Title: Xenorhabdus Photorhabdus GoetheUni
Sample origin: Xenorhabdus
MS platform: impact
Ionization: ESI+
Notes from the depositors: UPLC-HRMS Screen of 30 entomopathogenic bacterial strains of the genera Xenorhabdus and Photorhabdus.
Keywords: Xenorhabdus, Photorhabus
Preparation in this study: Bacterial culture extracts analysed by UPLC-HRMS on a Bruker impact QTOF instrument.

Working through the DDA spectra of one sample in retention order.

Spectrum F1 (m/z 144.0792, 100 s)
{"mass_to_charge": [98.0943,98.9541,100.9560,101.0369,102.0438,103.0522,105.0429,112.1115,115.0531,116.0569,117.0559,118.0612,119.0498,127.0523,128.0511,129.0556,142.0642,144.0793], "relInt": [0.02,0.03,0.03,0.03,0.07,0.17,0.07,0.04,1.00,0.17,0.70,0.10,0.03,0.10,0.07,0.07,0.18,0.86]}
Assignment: Fragment formulas: 127.0523 C10H7+, 115.0531 C9H7+. Ion formula C10H10N+; adduct and structure open. Class: Indoles and derivatives. (p = 1.00)

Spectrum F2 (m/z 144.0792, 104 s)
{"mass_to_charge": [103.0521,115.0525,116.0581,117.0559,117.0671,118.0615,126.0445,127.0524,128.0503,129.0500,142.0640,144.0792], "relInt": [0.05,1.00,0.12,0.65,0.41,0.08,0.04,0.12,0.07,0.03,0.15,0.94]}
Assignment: Fragments: 127.0524 C10H7+, 115.0525 C9H7+. Ion formula C10H10N+; adduct and structure open. Class: Indoles and derivatives. (p = 0.98)

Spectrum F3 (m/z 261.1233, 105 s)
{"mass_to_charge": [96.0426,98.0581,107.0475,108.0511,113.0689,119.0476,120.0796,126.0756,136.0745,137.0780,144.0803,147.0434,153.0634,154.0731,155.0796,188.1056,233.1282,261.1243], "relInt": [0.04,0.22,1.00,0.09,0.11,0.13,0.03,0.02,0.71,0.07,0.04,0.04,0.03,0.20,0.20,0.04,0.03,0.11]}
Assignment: Main product ions: 136.0745 C8H10NO+, 107.0475 C7H7O+. C14H16N2O3, seen as [M+H]+. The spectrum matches cyclo(tyrosyl-prolyl), O=C1NC(Cc2ccc(O)cc2)C(=O)N2CCCC12 (MSI level 2). (Organic acids and derivatives / Carboxylic acids and derivatives)

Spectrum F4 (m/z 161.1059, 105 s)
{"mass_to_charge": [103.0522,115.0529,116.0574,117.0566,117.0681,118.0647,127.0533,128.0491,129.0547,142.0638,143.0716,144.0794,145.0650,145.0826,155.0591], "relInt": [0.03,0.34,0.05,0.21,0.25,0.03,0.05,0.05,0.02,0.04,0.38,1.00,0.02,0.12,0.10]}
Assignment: Peaks explained: 144.0794 C10H10N+, 117.0681 C9H9+, 115.0529 C9H7+. Ion C10H13N2+, likely [M+H]+ of C10H12N2; structure open. Class: Indoles and derivatives. (p = 0.99).
Candidates for C10H12N2 [M+H]+, with the chance of each: Tryptamine, NCCc1c[nH]c2ccccc12, p=0.41; something else, p=0.59

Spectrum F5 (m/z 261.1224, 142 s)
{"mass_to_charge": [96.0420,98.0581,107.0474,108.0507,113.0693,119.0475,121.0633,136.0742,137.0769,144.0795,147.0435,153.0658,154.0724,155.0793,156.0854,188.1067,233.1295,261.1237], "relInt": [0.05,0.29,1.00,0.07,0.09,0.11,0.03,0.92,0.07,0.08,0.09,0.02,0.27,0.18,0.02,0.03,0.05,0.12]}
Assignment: Characteristic ions: 136.0742 tyrosine immonium, 107.0474 hydroxybenzyl. Level 3: C14H16N2O3 | [M+H]+ | cyclo(tyrosyl-prolyl) or isomer | C1(=O)NC(Cc2ccc(O)cc2)C(=O)N2CCCC12

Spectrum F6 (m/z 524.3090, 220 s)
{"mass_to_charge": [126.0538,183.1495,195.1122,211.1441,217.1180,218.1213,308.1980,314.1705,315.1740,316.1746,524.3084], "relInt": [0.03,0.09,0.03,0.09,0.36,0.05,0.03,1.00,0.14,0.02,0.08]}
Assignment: Ion C25H42N5O7+, likely [M+H]+ of C25H41N5O7; structure open. Class: Polypeptides. (p = 0.98).
Candidates for C25H41N5O7 [M+H]+, with the chance of each: CCC(C)C(NC(=O)C1CCCN1)C(=O)N1CCCC1C(=O)N1CCCC1C(=O)NC(C(=O)O)C(C)O (in silico), p=0.16; CC(C)CC(NC(=O)C1CCCN1)C(=O)N1CCCC1C(=O)N1CCCC1C(=O)NC(C(=O)O)C(C)O (in silico), p=0.08; something else, p=0.76

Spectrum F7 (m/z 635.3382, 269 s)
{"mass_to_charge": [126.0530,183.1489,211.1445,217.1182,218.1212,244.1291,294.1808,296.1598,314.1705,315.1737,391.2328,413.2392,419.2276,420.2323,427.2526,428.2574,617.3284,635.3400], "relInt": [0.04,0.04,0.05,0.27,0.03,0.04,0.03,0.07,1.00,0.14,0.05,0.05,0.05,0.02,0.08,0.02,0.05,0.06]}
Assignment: Fragment formulas: 413.2392 C24H33N2O4+, 391.2328 C25H31N2O2+, 217.1182 C10H13N6+. Ion C30H47N6O9+, likely [M+H]+ of C30H46N6O9; structure open. Class: Polypeptides. (p = 0.91).
Candidates for C30H46N6O9 [M+H]+, with the chance of each: CC(C)CC(NC(=O)C1CCCN1C(=O)C1CCC(=O)N1)C(=O)N1CCCC1C(=O)N1CCCC1C(=O)NC(C(=O)O)C(C)O (in silico), p=0.13; CCC(C)C(NC(=O)C1CCCN1C(=O)C1CCC(=O)N1)C(=O)N1CCCC1C(=O)N1CCCC1C(=O)NC(C(=O)O)C(C)O (in silico), p=0.03; something else, p=0.84

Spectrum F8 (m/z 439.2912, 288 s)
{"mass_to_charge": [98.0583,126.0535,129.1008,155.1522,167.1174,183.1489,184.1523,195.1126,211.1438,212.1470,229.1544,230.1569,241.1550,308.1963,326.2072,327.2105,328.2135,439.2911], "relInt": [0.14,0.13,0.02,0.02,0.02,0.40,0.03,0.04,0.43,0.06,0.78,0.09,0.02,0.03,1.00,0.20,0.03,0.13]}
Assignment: Main product ions: 326.2072 C21H28NO2+, 98.0583 C5H8NO+. Ion C22H39N4O5+, likely [M+H]+ of C22H38N4O5; structure open. Class: Polypeptides. (p = 0.99).
Candidates for C22H38N4O5 [M+H]+, with the chance of each: CC(C)CC(N)C(=O)N1CCCC1C(=O)N1CCCC1C(=O)NC(CC(C)C)C(=O)O, p=0.09; CCC(C)C(N)C(=O)N1CCCC1C(=O)N1CCCC1C(=O)NC(CC(C)C)C(=O)O (in silico), p=0.07; CCC(C)C(NC(=O)C1CCCN1C(=O)C1CCCN1C(=O)C(N)CC(C)C)C(=O)O (in silico), p=0.04; CCC(C)C(N)C(=O)N1CCCC1C(=O)N1CCCC1C(=O)NC(C(=O)O)C(C)CC (in silico), p=0.04; something else, p=0.76

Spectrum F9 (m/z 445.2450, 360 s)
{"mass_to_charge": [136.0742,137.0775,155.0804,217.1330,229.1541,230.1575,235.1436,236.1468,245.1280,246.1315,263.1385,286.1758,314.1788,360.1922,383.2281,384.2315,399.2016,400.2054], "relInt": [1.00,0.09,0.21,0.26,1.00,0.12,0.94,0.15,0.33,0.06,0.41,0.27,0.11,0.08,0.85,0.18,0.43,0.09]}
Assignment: Unknown.

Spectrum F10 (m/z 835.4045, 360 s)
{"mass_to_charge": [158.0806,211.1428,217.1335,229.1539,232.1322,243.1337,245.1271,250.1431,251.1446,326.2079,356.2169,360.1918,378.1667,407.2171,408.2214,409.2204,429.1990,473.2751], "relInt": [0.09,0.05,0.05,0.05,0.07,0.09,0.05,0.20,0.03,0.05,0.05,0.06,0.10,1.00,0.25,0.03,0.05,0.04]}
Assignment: Unknown.

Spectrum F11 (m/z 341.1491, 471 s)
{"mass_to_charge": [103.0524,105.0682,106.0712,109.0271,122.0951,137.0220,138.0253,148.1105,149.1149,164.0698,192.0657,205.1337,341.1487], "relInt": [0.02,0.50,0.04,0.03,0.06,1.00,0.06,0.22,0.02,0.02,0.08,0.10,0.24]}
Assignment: Fragment formulas: 148.1105 C10H14N+, 137.0220 C7H5O3+, 105.0682 C8H9+. Ion C19H21N2O4+, likely [M+H]+ of C19H20N2O4; structure open. Class: Carboxylic acids and derivatives. (p = 0.95)

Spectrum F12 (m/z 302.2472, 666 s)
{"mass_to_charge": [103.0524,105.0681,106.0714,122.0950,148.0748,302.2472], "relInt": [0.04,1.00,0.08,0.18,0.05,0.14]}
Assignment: Ion formula C20H32NO+; adduct and structure open. Class: Fatty Acyls. (p = 1.00)
